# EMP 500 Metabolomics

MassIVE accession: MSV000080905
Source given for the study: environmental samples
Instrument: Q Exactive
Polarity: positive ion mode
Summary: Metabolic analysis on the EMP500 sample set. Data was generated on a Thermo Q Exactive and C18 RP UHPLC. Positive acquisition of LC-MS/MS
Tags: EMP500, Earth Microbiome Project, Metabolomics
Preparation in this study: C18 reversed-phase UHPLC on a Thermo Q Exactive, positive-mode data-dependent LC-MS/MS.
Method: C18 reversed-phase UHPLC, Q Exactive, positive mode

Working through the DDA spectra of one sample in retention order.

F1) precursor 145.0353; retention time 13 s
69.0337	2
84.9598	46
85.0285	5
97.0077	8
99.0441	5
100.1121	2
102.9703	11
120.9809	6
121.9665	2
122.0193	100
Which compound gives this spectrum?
No annotation.

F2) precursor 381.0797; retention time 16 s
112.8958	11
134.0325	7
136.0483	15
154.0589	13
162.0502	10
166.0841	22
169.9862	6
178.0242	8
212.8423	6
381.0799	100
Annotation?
Unknown.

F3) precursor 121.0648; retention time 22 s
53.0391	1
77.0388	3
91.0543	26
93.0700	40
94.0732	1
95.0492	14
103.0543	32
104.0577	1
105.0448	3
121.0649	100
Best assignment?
Composition C8H9O+; not identified further.
Peaks: 121.0649 = precursor; 103.0543 = C8H7+ loss of H2O; 95.0492 = C6H7O+ loss of C2H2; 93.0700 = C7H9+ loss of CO; 91.0543 = C7H7+ loss of CH2O; 77.0388 = C6H5+ loss of C2H4O

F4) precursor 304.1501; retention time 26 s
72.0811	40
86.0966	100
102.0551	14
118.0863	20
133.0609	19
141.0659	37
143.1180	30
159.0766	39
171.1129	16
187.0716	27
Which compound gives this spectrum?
Ion C12H22N3O6+, likely [M+H]+ of C12H21N3O6; structure open.
Candidates for C12H21N3O6 [M+H]+, with the chance of each: Val-Ala-Asp, CC(NC(=O)C(N)C(C)C)C(=O)NC(CC(=O)O)C(=O)O (0.10); Gly-Ile-Asp, CCC(C)C(NC(=O)CN)C(=O)NC(CC(=O)O)C(=O)O (0.04); something else (0.86)
Peaks: 187.0716 = C7H11N2O4+; 171.1129 = C8H15N2O2+; 159.0766 = C6H11N2O3+; 143.1180 = C7H15N2O+; 141.0659 = C6H9N2O2+; 133.0609 = C4H9N2O3+; 118.0863 = C5H12NO2+; 102.0551 = C4H8NO2+; 86.0966 = C5H12N+; 72.0811 = C4H10N+

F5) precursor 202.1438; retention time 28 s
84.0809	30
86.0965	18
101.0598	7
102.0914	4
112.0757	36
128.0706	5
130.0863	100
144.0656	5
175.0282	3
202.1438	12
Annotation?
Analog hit: 1-Acetylpiperidine-4-carboxylic acid | CC(=O)N1CCC(C(=O)O)CC1 | [M+H]+ | delta +30.0470 | +C2H6. So [M+H]+ of C10H19NO3. Treat the relationship as a lead only.
Peaks: 202.1438 = precursor; 130.0863 = C6H12NO2+ loss of C4H8O; 112.0757 = C6H10NO+ loss of C4H10O2; 86.0965 = C5H12N+; 84.0809 = C5H10N+
